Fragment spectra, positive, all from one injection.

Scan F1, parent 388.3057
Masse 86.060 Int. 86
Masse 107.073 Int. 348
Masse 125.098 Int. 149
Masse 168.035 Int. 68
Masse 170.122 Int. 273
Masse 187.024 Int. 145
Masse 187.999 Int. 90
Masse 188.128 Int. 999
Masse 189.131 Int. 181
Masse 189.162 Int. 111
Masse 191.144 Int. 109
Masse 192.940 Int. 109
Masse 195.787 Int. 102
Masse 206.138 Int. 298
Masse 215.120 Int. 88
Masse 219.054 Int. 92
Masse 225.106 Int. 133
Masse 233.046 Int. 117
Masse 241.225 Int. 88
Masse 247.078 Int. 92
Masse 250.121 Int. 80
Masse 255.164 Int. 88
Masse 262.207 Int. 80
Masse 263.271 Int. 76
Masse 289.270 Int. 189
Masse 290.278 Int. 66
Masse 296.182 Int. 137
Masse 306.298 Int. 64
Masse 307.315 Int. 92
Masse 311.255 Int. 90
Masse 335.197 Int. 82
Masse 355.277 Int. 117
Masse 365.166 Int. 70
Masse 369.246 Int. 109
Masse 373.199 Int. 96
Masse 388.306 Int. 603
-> The ion is C19H43NNaO5+. This ion alone may not settle the call. Estimated probability 0.92. tR 392 s.
Assigned peaks: 388.306 = precursor; 206.138 = C9H20NO4+ (loss of C10H23NaO); 191.144 = C13H19O+ (loss of C6H24NNaO4); 188.128 = C9H18NO3+; 86.060 = C4H8NO+

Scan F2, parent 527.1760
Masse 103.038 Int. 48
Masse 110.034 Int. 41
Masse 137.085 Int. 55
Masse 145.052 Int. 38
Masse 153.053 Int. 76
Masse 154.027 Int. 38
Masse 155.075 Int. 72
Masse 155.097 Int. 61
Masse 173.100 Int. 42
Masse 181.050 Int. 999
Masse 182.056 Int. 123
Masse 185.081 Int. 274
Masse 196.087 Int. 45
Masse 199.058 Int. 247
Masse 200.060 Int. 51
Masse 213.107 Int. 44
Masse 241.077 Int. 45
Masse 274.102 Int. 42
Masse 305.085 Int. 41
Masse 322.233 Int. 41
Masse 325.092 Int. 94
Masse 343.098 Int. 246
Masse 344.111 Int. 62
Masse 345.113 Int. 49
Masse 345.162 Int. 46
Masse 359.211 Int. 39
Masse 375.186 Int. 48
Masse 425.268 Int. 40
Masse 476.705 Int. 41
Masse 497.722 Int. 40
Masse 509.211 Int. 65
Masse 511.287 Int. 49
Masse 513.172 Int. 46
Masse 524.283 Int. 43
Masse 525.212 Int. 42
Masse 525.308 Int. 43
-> Ion C24H31O13+, likely [M+H]+ of C24H30O13; structure open. Estimated probability 0.91. tR 201 s.
Possible structures for C24H30O13 [M+H]+ (probability): COc1cc(C(=O)OCC2OC(Oc3cc(OC)c(OC)c(OC)c3)C(O)C(O)C2O)cc(OC)c1O (0.29); COc1cc(OC)c(OC2OC(COC(=O)c3cc(OC)c(O)c(OC)c3)C(O)C(O)C2O)c(OC)c1 (in silico) (0.04); something else (0.67)
Assigned peaks: 345.113 = C22H17O4+ (loss of C2H14O9); 325.092 = C15H17O8+; 305.085 = C12H17O9+; 199.058 = C9H11O5+; 185.081 = C9H13O4+; 181.050 = C9H9O4+; 153.053 = C8H9O3+; 103.038 = C4H7O3+

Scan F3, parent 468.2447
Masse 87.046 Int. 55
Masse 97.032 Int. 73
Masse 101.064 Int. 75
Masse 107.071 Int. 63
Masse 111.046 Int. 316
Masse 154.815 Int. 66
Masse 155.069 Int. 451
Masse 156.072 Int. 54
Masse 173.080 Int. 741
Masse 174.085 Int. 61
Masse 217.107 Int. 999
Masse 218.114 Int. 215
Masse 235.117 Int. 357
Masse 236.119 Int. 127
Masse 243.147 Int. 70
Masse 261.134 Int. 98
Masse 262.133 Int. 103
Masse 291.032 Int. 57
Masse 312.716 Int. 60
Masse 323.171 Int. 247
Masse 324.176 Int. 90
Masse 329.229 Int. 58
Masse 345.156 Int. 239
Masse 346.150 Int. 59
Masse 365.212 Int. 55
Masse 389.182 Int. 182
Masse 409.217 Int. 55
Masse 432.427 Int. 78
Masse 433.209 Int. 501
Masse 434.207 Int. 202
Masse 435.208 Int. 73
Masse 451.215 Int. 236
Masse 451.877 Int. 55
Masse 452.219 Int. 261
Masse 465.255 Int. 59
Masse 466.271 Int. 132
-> Ion C20H38NO11+, likely [M+NH4]+ of C20H34O11; structure open. Likely class: Carboxylic acids and derivatives. Estimated probability 0.92. tR 215 s.
Possible structures for C20H34O11 [M+NH4]+ (probability): O=C(O)CCCCC(=O)OCCOCCOCCOCCOC(=O)CCCCC(=O)O (0.07); O=C(CCCCC(=O)OCCOCCOC(=O)CCCCC(=O)OCCO)OCCO (in silico) (0.05); something else (0.88)
Assigned peaks: 451.215 = C20H35O11+ (loss of NH3); 433.209 = C20H33O10+ (loss of H2O + NH3); 389.182 = C18H29O9+ (loss of C2H9NO2); 329.229 = C18H33O5+ (loss of C2H5NO6); 323.171 = C14H27O8+ (loss of C6H11NO3); 261.134 = C12H21O6+; 235.117 = C10H19O6+; 217.107 = C10H17O5+; 173.080 = C8H13O4+; 155.069 = C8H11O3+; 107.071 = C4H11O3+

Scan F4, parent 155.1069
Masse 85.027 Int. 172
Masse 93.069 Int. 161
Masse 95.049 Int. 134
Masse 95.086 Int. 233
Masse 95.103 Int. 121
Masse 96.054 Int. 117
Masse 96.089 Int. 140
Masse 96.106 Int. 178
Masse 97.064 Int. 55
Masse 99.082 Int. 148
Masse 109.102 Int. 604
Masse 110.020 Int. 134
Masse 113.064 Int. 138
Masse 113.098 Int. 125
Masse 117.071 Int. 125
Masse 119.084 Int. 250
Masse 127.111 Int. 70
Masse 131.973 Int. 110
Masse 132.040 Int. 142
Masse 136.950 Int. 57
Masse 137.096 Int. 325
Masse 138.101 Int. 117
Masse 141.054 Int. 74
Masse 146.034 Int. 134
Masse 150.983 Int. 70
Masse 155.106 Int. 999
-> The ion is C9H15O2+. Likely class: Lactones. Estimated probability 1.00. tR 220 s.
Possible structures for C9H14O2 [M+H]+ (probability): Octahydrocoumarin, trans-(-)-, O=C1CCC2CCCCC2O1 (0.23); 5-butyl-3-methylideneoxolan-2-one, C=C1CC(CCCC)OC1=O (0.09); 5-(3-methylbut-2-enyl)oxolan-2-one, CC(C)=CCC1CCC(=O)O1 (0.07); 5-[(Z)-pent-2-enyl]oxolan-2-one, CCC=CCC1CCC(=O)O1 (0.04); something else (0.57)
Assigned peaks: 155.106 = precursor; 137.096 = C9H13O+ (loss of H2O); 127.111 = C8H15O+ (loss of CO); 119.084 = C9H11+ (loss of 2 H2O); 109.102 = C8H13+ (loss of CH2O2); 97.064 = C6H9O+ (loss of C3H6O); 95.086 = C7H11+ (loss of C2H4O2); 95.049 = C6H7O+ (loss of C3H8O); 93.069 = C7H9+ (loss of C2H6O2); 85.027 = C4H5O2+ (loss of C5H10)

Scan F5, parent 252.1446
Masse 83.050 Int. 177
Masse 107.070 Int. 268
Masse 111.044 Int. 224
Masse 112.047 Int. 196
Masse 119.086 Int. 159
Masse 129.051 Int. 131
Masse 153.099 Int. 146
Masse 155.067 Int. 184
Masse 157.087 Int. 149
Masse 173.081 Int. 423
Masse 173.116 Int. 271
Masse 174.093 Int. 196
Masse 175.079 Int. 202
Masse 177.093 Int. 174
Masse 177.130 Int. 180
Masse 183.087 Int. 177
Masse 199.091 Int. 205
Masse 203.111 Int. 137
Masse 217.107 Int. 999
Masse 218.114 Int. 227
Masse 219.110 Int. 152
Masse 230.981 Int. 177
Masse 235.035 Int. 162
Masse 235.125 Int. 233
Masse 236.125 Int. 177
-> The ion is C10H22NO6+. This ion alone may not settle the call. Estimated probability 0.91. tR 143 s.
Assigned peaks: 217.107 = C10H17O5+ (loss of H2O + NH3); 183.087 = C6H15O6+ (loss of C4H7N); 173.116 = C9H17O3+ (loss of CH5NO3); 173.081 = C8H13O4+ (loss of C2H9NO2); 157.087 = C8H13O3+ (loss of C2H9NO3); 119.086 = C9H11+ (loss of CH11NO6); 111.044 = C6H7O2+ (loss of C4H15NO4); 107.070 = C4H11O3+ (loss of C6H11NO3); 83.050 = C5H7O+ (loss of C5H15NO5)

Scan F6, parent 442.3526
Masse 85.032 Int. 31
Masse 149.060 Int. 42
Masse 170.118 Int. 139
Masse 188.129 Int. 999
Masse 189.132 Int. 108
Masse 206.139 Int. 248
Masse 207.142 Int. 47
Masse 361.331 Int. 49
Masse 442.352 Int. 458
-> Ion C25H48NO5+, likely [M+H]+ of C25H47NO5; structure open. Likely class: Fatty Acyls. Estimated probability 0.93. tR 446 s.
Assigned peaks: 442.352 = precursor; 361.331 = C21H45O4+ (loss of C4H3NO); 206.139 = C9H20NO4+; 188.129 = C9H18NO3+; 170.118 = C9H16NO2+; 149.060 = C9H9O2+

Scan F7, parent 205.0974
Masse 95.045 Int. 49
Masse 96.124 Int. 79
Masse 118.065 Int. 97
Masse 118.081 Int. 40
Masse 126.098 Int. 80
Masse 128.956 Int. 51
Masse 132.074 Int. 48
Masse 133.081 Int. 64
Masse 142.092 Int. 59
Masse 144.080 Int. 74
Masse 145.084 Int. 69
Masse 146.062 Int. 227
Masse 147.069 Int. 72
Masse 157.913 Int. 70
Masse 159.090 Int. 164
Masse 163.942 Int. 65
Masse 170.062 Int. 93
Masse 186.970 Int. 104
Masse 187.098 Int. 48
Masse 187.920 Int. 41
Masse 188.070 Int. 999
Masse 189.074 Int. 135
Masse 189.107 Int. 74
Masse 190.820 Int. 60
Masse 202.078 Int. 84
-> Ion C11H13N2O2+, likely [M+H]+ of C11H12N2O2; structure open. Estimated probability 0.90. tR 69 s.
Possible structures for C11H12N2O2 [M+H]+ (probability): Tryptophan, NC(Cc1c[nH]c2ccccc12)C(=O)O (0.24); 2-(1H-indol-3-ylmethylamino)acetic acid, O=C(O)CNCc1c[nH]c2ccccc12 (0.03); something else (0.73)
Assigned peaks: 188.070 = C11H10NO2+ (loss of NH3); 159.090 = C10H11N2+ (loss of CH2O2); 144.080 = C10H10N+ (loss of CH3NO2); 118.065 = C8H8N+ (loss of C3H5NO2)

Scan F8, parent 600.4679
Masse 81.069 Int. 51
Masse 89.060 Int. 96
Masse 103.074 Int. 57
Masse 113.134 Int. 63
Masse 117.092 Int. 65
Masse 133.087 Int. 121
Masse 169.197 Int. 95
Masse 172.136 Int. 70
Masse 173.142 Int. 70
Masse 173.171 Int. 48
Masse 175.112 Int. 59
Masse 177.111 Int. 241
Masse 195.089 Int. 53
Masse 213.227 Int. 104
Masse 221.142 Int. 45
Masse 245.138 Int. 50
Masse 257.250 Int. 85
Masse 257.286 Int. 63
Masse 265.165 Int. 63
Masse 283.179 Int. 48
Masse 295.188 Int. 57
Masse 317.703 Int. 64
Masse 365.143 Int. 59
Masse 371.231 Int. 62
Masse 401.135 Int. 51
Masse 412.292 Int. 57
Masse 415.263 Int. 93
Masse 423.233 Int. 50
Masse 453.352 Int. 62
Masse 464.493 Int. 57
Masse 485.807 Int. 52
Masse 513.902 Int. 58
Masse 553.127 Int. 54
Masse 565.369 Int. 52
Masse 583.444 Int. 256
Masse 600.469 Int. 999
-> The ion is C30H66NO10+. Likely class: Organooxygen compounds. Estimated probability 0.98. tR 410 s.
Assigned peaks: 600.469 = precursor; 583.444 = C30H63O10+ (loss of NH3); 412.292 = C19H42NO8+ (loss of C11H24O2); 295.188 = C17H27O4+; 265.165 = C12H25O6+; 245.138 = C12H21O5+; 177.111 = C8H17O4+; 175.112 = C12H15O+; 133.087 = C6H13O3+; 117.092 = C6H13O2+; 113.134 = C8H17+; 103.074 = C5H11O2+; 89.060 = C4H9O2+; 81.069 = C6H9+

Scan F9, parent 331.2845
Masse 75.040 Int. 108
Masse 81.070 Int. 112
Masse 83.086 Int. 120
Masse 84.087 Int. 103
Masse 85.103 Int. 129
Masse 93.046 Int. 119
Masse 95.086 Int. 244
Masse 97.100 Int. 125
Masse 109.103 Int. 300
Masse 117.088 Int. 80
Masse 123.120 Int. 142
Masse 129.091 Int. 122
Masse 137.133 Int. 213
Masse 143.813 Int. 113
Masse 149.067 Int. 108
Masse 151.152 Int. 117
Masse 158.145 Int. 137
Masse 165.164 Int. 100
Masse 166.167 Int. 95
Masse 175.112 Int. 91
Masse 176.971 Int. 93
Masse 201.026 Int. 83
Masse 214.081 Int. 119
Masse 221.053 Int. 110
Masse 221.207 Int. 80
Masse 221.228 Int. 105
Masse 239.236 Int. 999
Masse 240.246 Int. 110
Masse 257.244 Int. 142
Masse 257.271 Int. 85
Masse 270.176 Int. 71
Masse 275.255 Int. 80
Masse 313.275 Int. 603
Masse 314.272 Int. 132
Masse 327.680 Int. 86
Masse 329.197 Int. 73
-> The ion is C19H39O4+. Estimated probability 0.99. tR 441 s.
Assigned peaks: 313.275 = C19H37O3+ (loss of H2O); 239.236 = C16H31O+ (loss of C3H8O3); 221.228 = C16H29+ (loss of C3H10O4); 165.164 = C12H21+ (loss of C7H18O4); 137.133 = C10H17+ (loss of C9H22O4); 129.091 = C7H13O2+; 97.100 = C7H13+; 95.086 = C7H11+; 83.086 = C6H11+; 81.070 = C6H9+

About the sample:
Sample origin: Homo sapiens
Acquired on: maXis
Time: week 5.5
Treatment: common beauty products applied
Material: skin swab, Face
Method: C18 positive ESI, maXis Q-TOF
Clinical group: healthy
Project: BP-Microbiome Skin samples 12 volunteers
